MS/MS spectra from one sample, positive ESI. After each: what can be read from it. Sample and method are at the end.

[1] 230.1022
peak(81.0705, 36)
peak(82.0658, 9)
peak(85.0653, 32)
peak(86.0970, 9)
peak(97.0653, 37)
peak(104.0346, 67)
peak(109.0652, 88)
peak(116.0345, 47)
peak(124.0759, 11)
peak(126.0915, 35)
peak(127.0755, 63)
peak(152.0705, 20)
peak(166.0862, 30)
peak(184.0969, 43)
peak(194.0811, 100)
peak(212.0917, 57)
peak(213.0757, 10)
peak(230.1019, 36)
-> Likely formula C10H15NO5 ([M+H]+, ion C10H16NO5+). (p = 0.86). Retention 2.1 min.
Peak formulas, by exact mass: 230.1019: precursor; 213.0757: C10H13O5+ (NH3 lost); 212.0917: C10H14NO4+ (H2O lost); 194.0811: C10H12NO3+ (2 H2O lost); 184.0969: C9H14NO3+ (CH2O2 lost); 166.0862: C9H12NO2+ (CH2O2 + H2O lost); 152.0705: C8H10NO2+ (C2H6O3 lost); 127.0755: C7H11O2+ (C3H5NO3 lost); 126.0915: C7H12NO+ (C3H4O4 lost); 124.0759: C7H10NO+ (C3H6O4 lost); 116.0345: C4H6NO3+ (C6H10O2 lost); 109.0652: C7H9O+ (C3H7NO4 lost); 104.0346: C3H6NO3+ (C7H10O2 lost); 97.0653: C6H9O+ (C4H7NO4 lost); 86.0970: C5H12N+ (C5H4O5 lost); 85.0653: C5H9O+ (C5H7NO4 lost); 82.0658: C5H8N+ (C5H8O5 lost); 81.0705: C6H9+ (C4H7NO5 lost)

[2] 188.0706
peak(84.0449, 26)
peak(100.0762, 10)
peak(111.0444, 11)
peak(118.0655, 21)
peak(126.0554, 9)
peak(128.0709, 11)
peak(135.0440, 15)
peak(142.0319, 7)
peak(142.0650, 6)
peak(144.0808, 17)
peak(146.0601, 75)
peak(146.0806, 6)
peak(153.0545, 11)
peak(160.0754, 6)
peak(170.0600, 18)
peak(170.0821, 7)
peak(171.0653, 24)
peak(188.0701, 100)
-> Ion formula C11H10NO2+; adduct and structure open. (p = 1.00). Retention 2.7 min.
Peak formulas, by exact mass: 188.0701: precursor; 170.0600: C11H8NO+ (H2O lost); 160.0754: C10H10NO+ (CO lost); 146.0601: C9H8NO+ (C2H2O lost); 144.0808: C10H10N+ (CO2 lost); 142.0650: C10H8N+ (CH2O2 lost); 135.0440: C8H7O2+ (C3H3N lost); 118.0655: C8H8N+ (C3H2O2 lost); 111.0444: C6H7O2+ (C5H3N lost); 84.0449: C4H6NO+ (C7H4O lost)

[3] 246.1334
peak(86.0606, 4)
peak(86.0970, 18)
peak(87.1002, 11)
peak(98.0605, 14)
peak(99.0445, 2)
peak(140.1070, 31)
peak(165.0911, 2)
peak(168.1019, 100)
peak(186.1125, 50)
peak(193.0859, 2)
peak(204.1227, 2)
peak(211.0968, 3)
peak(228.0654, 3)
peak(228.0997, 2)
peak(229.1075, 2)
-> Likely formula C11H19NO5 ([M+H]+, ion C11H20NO5+). (p = 0.86). Retention 3.5 min.
Peak formulas, by exact mass: 186.1125: C9H16NO3+ (C2H4O2 lost); 168.1019: C9H14NO2+ (C2H6O3 lost); 140.1070: C8H14NO+ (C3H6O4 lost); 98.0605: C5H8NO+ (C6H12O4 lost); 86.0970: C5H12N+ (C6H8O5 lost); 86.0606: C4H8NO+ (C7H12O4 lost)

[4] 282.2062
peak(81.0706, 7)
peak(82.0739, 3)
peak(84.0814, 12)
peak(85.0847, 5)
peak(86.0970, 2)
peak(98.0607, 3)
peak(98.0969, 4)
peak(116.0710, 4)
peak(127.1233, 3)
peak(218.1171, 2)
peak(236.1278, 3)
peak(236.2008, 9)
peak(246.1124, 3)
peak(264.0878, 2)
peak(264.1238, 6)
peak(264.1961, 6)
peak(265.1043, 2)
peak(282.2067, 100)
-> Ion formula C16H28NO3+; adduct and structure open. (p = 0.99). Retention 3.9 min.
Peak formulas, by exact mass: 282.2067: precursor; 264.1961: C16H26NO2+ (H2O lost); 236.2008: C15H26NO+ (CH2O2 lost); 116.0710: C5H10NO2+ (C11H18O lost); 98.0969: C6H12N+ (C10H16O3 lost); 98.0607: C5H8NO+ (C11H20O2 lost); 86.0970: C5H12N+ (C11H16O3 lost); 84.0814: C5H10N+ (C11H18O3 lost); 81.0706: C6H9+

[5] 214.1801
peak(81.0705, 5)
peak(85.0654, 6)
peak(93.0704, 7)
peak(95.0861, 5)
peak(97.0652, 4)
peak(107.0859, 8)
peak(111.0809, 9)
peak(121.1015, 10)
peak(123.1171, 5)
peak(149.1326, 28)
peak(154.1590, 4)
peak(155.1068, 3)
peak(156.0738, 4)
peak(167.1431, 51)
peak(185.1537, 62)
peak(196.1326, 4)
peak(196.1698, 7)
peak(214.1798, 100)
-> Ion formula C12H24NO2+; adduct and structure open. (p = 0.98). Retention 3.9 min.
Peak formulas, by exact mass: 214.1798: precursor; 196.1698: C12H22NO+ (H2O lost); 185.1537: C11H21O2+ (CH3N lost); 167.1431: C11H19O+ (CH5NO lost); 155.1068: C9H15O2+ (C3H9N lost); 154.1590: C10H20N+ (C2H4O2 lost); 149.1326: C11H17+ (CH7NO2 lost); 123.1171: C9H15+ (C3H9NO2 lost); 111.0809: C7H11O+ (C5H13NO lost); 107.0859: C8H11+ (C4H13NO2 lost); 97.0652: C6H9O+ (C6H15NO lost); 95.0861: C7H11+ (C5H13NO2 lost); 93.0704: C7H9+ (C5H15NO2 lost); 85.0654: C5H9O+ (C7H15NO lost); 81.0705: C6H9+ (C6H15NO2 lost)

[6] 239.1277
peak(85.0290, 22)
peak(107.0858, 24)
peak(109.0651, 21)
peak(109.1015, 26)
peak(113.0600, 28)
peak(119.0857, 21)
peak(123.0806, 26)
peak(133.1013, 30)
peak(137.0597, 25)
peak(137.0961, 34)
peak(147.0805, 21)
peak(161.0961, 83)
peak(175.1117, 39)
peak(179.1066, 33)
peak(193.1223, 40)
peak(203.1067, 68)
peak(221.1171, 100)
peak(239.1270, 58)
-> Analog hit: artemisinin | CC1CCC2C(C)C(=O)OC3OC4(C)CCC1C32OO4 | [M+H-H2O]+ | delta -26.0157 | -C2H2. Ion formula C13H19O4+. The scaffold is a hypothesis. Retention 5.2 min.
Peak formulas, by exact mass: 239.1270: precursor; 221.1171: C13H17O3+ (H2O lost); 203.1067: C13H15O2+ (2 H2O lost); 193.1223: C12H17O2+ (CH2O2 lost); 179.1066: C11H15O2+ (C2H4O2 lost); 175.1117: C12H15O+ (CH2O2 + H2O lost); 161.0961: C11H13O+ (C2H6O3 lost); 147.0805: C10H11O+ (C3H8O3 lost); 137.0961: C9H13O+ (C4H6O3 lost); 123.0806: C8H11O+ (C5H8O3 lost); 119.0857: C9H11+ (C4H8O4 lost); 109.0651: C7H9O+ (C6H10O3 lost); 107.0858: C8H11+ (C5H8O4 lost)

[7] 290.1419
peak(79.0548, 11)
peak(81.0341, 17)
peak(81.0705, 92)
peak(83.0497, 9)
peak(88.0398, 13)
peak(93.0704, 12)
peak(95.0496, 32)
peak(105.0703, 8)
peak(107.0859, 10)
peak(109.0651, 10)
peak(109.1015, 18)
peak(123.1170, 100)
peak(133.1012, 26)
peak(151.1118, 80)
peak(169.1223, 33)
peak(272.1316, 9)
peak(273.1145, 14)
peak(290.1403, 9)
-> Likely formula C13H23NO4S ([M+H]+, ion C13H24NO4S+). Likely class: Carboxylic acids and derivatives. (p = 0.96). Retention 5.4 min.
Peak formulas, by exact mass: 290.1403: precursor; 272.1316: C13H22NO3S+ (H2O lost); 169.1223: C10H17O2+ (C3H7NO2S lost); 151.1118: C10H15O+ (C3H9NO3S lost); 123.1170: C9H15+ (C4H9NO4S lost); 109.1015: C8H13+ (C5H11NO4S lost); 109.0651: C7H9O+ (C6H15NO3S lost); 107.0859: C8H11+ (C5H13NO4S lost); 105.0703: C8H9+ (C5H15NO4S lost); 95.0496: C6H7O+ (C7H17NO3S lost); 93.0704: C7H9+ (C6H15NO4S lost); 88.0398: C3H6NO2+; 83.0497: C5H7O+; 81.0705: C6H9+; 81.0341: C5H5O+; 79.0548: C6H7+

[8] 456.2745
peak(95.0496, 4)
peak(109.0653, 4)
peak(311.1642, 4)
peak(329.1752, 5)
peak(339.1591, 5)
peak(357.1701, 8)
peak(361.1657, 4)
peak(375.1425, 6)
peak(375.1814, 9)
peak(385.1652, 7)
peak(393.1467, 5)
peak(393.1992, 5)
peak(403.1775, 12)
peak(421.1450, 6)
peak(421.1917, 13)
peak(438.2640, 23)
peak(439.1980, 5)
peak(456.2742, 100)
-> Ion formula C27H38NO5+; adduct and structure open. (p = 0.93). Retention 6.0 min.
Peak formulas, by exact mass: 456.2742: precursor; 438.2640: C27H36NO4+ (H2O lost); 357.1701: C21H25O5+ (C6H13N lost); 339.1591: C21H23O4+ (C6H15NO lost); 329.1752: C20H25O4+ (C7H13NO lost); 311.1642: C20H23O3+ (C7H15NO2 lost); 109.0653: C7H9O+; 95.0496: C6H7O+

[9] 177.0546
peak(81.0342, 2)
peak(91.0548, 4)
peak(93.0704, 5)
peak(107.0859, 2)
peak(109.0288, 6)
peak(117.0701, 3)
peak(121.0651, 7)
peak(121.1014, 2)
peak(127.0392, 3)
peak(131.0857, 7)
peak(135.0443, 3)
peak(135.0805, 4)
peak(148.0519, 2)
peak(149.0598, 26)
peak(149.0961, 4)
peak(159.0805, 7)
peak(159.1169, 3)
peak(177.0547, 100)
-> Ion formula C10H9O3+; adduct and structure open. (p = 1.00). Retention 6.4 min.
Peak formulas, by exact mass: 177.0547: precursor; 149.0598: C9H9O2+ (CO lost); 135.0443: C8H7O2+ (C2H2O lost); 127.0392: C6H7O3+ (C4H2 lost); 121.0651: C8H9O+ (C2O2 lost); 109.0288: C6H5O2+ (C4H4O lost); 93.0704: C7H9+ (C3O3 lost); 91.0548: C7H7+ (C3H2O3 lost); 81.0342: C5H5O+ (C5H4O2 lost)

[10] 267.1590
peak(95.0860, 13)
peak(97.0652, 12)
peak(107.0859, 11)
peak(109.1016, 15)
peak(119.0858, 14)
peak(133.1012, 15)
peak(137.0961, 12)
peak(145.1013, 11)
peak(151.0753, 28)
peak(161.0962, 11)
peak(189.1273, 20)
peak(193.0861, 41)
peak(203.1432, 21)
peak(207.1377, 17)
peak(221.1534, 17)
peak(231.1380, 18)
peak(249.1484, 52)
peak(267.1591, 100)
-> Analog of parthenolide (C=C1C(=O)OC2C1CCC(C)=CCCC1(C)OC21); mass difference +18.0106, +H2O. Ion formula C15H23O4+. Likely change: water added: a hydrated form, or a less dehydrated ion of the same compound. The scaffold is a hypothesis. Retention 7.1 min.
Peak formulas, by exact mass: 267.1591: precursor; 249.1484: C15H21O3+ (H2O lost); 231.1380: C15H19O2+ (2 H2O lost); 221.1534: C14H21O2+ (CH2O2 lost); 207.1377: C13H19O2+ (C2H4O2 lost); 203.1432: C14H19O+ (CH2O2 + H2O lost); 193.0861: C11H13O3+ (C4H10O lost); 189.1273: C13H17O+ (C2H6O3 lost); 161.0962: C11H13O+ (C4H10O3 lost); 151.0753: C9H11O2+ (C6H12O2 lost); 137.0961: C9H13O+ (C6H10O3 lost); 119.0858: C9H11+ (C6H12O4 lost); 109.1016: C8H13+ (C7H10O4 lost); 107.0859: C8H11+ (C7H12O4 lost); 97.0652: C6H9O+ (C9H14O3 lost); 95.0860: C7H11+ (C8H12O4 lost)

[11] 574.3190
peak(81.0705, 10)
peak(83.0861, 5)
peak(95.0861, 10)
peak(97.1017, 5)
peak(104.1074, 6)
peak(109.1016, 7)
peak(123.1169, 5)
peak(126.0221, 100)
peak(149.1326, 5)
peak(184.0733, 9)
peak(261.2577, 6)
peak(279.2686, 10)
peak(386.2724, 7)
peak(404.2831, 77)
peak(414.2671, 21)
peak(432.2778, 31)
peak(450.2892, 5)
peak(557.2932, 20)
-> Best ion formula, uncertain: C32H48NO6S+. (p = 0.63). Retention 7.2 min.
Peak formulas, by exact mass: 557.2932: C32H45O6S+ (NH3 lost); 432.2778: C22H42NO5S+ (C10H6O lost); 404.2831: C21H42NO4S+ (C11H6O2 lost); 386.2724: C21H40NO3S+ (C11H8O3 lost); 279.2686: C19H35O+; 261.2577: C19H33+; 149.1326: C11H17+; 126.0221: C2H8NO3S+; 123.1169: C9H15+; 109.1016: C8H13+; 104.1074: C5H14NO+; 97.1017: C7H13+; 95.0861: C7H11+; 83.0861: C6H11+; 81.0705: C6H9+

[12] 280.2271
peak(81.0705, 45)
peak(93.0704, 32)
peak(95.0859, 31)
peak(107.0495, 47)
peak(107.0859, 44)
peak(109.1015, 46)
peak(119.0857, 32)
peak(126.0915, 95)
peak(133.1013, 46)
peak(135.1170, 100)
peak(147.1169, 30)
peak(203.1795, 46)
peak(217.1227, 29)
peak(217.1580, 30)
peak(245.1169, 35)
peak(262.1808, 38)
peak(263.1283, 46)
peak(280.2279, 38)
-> Ion formula C17H30NO2+; adduct and structure open. (p = 0.93). Retention 7.3 min.
Peak formulas, by exact mass: 280.2279: precursor; 203.1795: C15H23+ (C2H7NO2 lost); 147.1169: C11H15+ (C6H15NO2 lost); 135.1170: C10H15+ (C7H15NO2 lost); 126.0915: C7H12NO+ (C10H18O lost); 119.0857: C9H11+ (C8H19NO2 lost); 109.1015: C8H13+ (C9H17NO2 lost); 107.0859: C8H11+ (C9H19NO2 lost); 107.0495: C7H7O+ (C10H23NO lost); 95.0859: C7H11+ (C10H19NO2 lost); 93.0704: C7H9+ (C10H21NO2 lost); 81.0705: C6H9+ (C11H21NO2 lost)

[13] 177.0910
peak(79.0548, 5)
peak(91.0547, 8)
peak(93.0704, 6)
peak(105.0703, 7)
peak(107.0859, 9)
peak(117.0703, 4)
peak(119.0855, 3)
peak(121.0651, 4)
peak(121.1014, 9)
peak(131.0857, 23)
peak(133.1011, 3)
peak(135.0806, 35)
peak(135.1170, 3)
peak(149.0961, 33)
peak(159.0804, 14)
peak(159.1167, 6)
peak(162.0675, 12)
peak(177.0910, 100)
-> Ion formula C11H13O2+; adduct and structure open. (p = 1.00). Retention 7.5 min.
Peak formulas, by exact mass: 177.0910: precursor; 162.0675: C10H10O2+•; 159.0804: C11H11O+ (H2O lost); 149.0961: C10H13O+ (CO lost); 135.0806: C9H11O+ (C2H2O lost); 131.0857: C10H11+ (CH2O2 lost); 121.0651: C8H9O+ (C3H4O lost); 119.0855: C9H11+ (C2H2O2 lost); 117.0703: C9H9+ (C2H4O2 lost); 107.0859: C8H11+ (C3H2O2 lost); 105.0703: C8H9+ (C3H4O2 lost); 93.0704: C7H9+ (C4H4O2 lost); 91.0547: C7H7+ (C4H6O2 lost); 79.0548: C6H7+ (C5H6O2 lost)

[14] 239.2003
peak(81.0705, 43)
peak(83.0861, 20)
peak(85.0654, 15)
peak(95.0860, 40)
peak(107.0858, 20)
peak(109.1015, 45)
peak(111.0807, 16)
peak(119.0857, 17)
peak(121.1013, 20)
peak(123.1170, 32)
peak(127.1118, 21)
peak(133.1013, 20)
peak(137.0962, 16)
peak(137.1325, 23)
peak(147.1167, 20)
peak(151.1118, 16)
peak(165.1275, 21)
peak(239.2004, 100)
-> Likely formula C15H26O2 ([M+H]+, ion C15H27O2+). (p = 0.76). Retention 8.1 min.
Peak formulas, by exact mass: 239.2004: precursor; 165.1275: C11H17O+ (C4H10O lost); 151.1118: C10H15O+ (C5H12O lost); 137.1325: C10H17+ (C5H10O2 lost); 137.0962: C9H13O+ (C6H14O lost); 127.1118: C8H15O+ (C7H12O lost); 123.1170: C9H15+ (C6H12O2 lost); 119.0857: C9H11+ (C6H16O2 lost); 111.0807: C7H11O+ (C8H16O lost); 109.1015: C8H13+ (C7H14O2 lost); 107.0858: C8H11+ (C7H16O2 lost); 95.0860: C7H11+ (C8H16O2 lost); 85.0654: C5H9O+ (C10H18O lost); 83.0861: C6H11+ (C9H16O2 lost); 81.0705: C6H9+ (C9H18O2 lost)

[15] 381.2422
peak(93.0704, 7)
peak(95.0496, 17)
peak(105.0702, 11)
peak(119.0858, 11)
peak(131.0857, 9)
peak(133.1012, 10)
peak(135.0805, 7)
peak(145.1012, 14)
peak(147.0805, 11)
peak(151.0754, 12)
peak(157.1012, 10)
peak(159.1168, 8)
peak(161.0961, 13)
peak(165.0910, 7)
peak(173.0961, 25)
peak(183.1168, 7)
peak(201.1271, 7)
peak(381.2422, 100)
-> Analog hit: Gestodene | C#CC1(O)C=CC2C3CCC4=CC(=O)CCC4C3CCC21CC | [M+H]+ | delta +70.0419 | +C4H6O. That gives C25H32O3 ([M+H]+). The scaffold is a hypothesis. Retention 8.1 min.
Peak formulas, by exact mass: 381.2422: precursor; 201.1271: C14H17O+ (C11H16O2 lost); 183.1168: C14H15+ (C11H18O3 lost); 173.0961: C12H13O+; 161.0961: C11H13O+; 159.1168: C12H15+; 157.1012: C12H13+; 151.0754: C9H11O2+; 147.0805: C10H11O+; 135.0805: C9H11O+; 131.0857: C10H11+; 119.0858: C9H11+; 105.0702: C8H9+; 93.0704: C7H9+

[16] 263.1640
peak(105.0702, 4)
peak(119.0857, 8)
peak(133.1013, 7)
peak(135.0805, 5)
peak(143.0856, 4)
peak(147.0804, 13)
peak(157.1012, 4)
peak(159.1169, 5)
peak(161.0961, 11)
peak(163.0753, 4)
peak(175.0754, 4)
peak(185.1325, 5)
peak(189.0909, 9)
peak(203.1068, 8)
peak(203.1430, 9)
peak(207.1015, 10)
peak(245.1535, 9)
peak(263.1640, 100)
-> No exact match. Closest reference: Walleminone, C=C1CC(O)C(O)C(C)C(=O)CC2C1CC2(C)C ([M+H-H2O]+ 235.1693), shifted by +27.9949 (+CO). That gives C16H23O3+. The formula is firmer than the structure. Retention 8.2 min.
Peak formulas, by exact mass: 263.1640: precursor; 245.1535: C16H21O2+ (H2O lost); 207.1015: C12H15O3+ (C4H8 lost); 203.1430: C14H19O+ (C2H4O2 lost); 203.1068: C13H15O2+ (C3H8O lost); 189.0909: C12H13O2+ (C4H10O lost); 175.0754: C11H11O2+ (C5H12O lost); 163.0753: C10H11O2+ (C6H12O lost); 161.0961: C11H13O+ (C5H10O2 lost); 159.1169: C12H15+ (C4H8O3 lost); 157.1012: C12H13+ (C4H10O3 lost); 147.0804: C10H11O+ (C6H12O2 lost); 143.0856: C11H11+ (C5H12O3 lost); 135.0805: C9H11O+ (C7H12O2 lost); 119.0857: C9H11+ (C7H12O3 lost); 105.0702: C8H9+ (C8H14O3 lost)

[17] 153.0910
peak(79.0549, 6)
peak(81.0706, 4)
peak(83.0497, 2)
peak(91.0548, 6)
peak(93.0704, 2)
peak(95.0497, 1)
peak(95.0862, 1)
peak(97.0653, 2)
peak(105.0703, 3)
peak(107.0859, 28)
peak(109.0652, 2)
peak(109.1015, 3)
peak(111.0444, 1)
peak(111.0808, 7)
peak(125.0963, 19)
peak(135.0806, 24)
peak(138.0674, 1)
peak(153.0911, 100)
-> Ion formula C9H13O2+; adduct and structure open. (p = 1.00). Retention 8.3 min.
Peak formulas, by exact mass: 153.0911: precursor; 135.0806: C9H11O+ (H2O lost); 125.0963: C8H13O+ (CO lost); 111.0808: C7H11O+ (C2H2O lost); 109.1015: C8H13+ (CO2 lost); 109.0652: C7H9O+ (C2H4O lost); 107.0859: C8H11+ (CH2O2 lost); 105.0703: C8H9+ (CH4O2 lost); 97.0653: C6H9O+ (C3H4O lost); 95.0497: C6H7O+ (C3H6O lost); 93.0704: C7H9+ (C2H4O2 lost); 91.0548: C7H7+ (C2H6O2 lost); 83.0497: C5H7O+ (C4H6O lost); 81.0706: C6H9+ (C3H4O2 lost); 79.0549: C6H7+ (C3H6O2 lost)

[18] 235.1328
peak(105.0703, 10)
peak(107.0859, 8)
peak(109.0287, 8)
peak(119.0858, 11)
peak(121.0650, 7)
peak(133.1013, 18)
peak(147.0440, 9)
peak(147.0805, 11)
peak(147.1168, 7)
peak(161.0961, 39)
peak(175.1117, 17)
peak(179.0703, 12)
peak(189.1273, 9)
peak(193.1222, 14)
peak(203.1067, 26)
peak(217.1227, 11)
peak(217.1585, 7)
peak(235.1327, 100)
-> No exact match. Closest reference: Eremofortin B, CC(C)=C1CC2(C)C(=CC1=O)C1OC1C(O)C2C ([M+H]+ 249.1485), shifted by -14.0157 (-CH2). That gives C14H18O3 ([M+H]+). The formula is firmer than the structure. Retention 8.4 min.
Peak formulas, by exact mass: 235.1327: precursor; 217.1227: C14H17O2+ (H2O lost); 189.1273: C13H17O+ (CH2O2 lost); 179.0703: C10H11O3+ (C4H8 lost); 175.1117: C12H15O+ (C2H4O2 lost); 161.0961: C11H13O+ (C3H6O2 lost); 147.1168: C11H15+ (C3H4O3 lost); 147.0805: C10H11O+ (C4H8O2 lost); 121.0650: C8H9O+ (C6H10O2 lost); 119.0858: C9H11+ (C5H8O3 lost); 107.0859: C8H11+ (C6H8O3 lost); 105.0703: C8H9+ (C6H10O3 lost)

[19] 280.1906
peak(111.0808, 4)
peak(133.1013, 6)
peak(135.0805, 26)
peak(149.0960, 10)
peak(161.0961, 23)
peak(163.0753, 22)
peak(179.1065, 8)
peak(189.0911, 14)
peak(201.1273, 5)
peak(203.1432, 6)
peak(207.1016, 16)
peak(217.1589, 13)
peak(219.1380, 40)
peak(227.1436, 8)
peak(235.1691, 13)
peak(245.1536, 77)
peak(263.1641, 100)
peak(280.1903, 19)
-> Ion formula C16H26NO3+; adduct and structure open. (p = 1.00). Retention 8.4 min.
Peak formulas, by exact mass: 280.1903: precursor; 263.1641: C16H23O3+ (NH3 lost); 245.1536: C16H21O2+ (H2O + NH3 lost); 235.1691: C15H23O2+ (CH3NO lost); 227.1436: C16H19O+ (2 H2O + NH3 lost); 219.1380: C14H19O2+ (C2H7NO lost); 217.1589: C15H21O+ (CH5NO2 lost); 207.1016: C12H15O3+ (C4H11N lost); 203.1432: C14H19O+ (C2H7NO2 lost); 201.1273: C14H17O+ (C2H9NO2 lost); 179.1065: C11H15O2+ (C5H11NO lost); 163.0753: C10H11O2+ (C6H15NO lost); 161.0961: C11H13O+ (C5H13NO2 lost); 149.0960: C10H13O+ (C6H13NO2 lost); 135.0805: C9H11O+ (C7H15NO2 lost); 111.0808: C7H11O+ (C9H15NO2 lost)

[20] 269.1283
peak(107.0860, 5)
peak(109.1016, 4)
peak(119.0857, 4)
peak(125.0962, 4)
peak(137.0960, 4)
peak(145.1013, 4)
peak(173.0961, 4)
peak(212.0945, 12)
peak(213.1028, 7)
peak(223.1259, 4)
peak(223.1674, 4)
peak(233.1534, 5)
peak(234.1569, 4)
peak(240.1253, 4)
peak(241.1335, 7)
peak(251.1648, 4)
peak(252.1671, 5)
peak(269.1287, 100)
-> Likely formula C16H16N2O2 ([M+H]+, ion C16H17N2O2+). (p = 0.83). Retention 8.4 min.
Peak formulas, by exact mass: 269.1287: precursor; 241.1335: C15H17N2O+ (CO lost); 213.1028: C13H13N2O+ (C3H4O lost); 212.0945: C13H12N2O+•; 173.0961: C12H13O+ (C4H4N2O lost); 137.0960: C9H13O+ (C7H4N2O lost); 125.0962: C8H13O+ (C8H4N2O lost); 119.0857: C9H11+ (C7H6N2O2 lost); 109.1016: C8H13+ (C8H4N2O2 lost); 107.0860: C8H11+ (C8H6N2O2 lost)

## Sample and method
Source given for the study: environmental samples
Instrument: Q Exactive
Preparation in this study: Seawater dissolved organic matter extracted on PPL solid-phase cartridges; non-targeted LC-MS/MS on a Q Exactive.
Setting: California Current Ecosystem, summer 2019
Extract: PPL solid-phase extraction
Material: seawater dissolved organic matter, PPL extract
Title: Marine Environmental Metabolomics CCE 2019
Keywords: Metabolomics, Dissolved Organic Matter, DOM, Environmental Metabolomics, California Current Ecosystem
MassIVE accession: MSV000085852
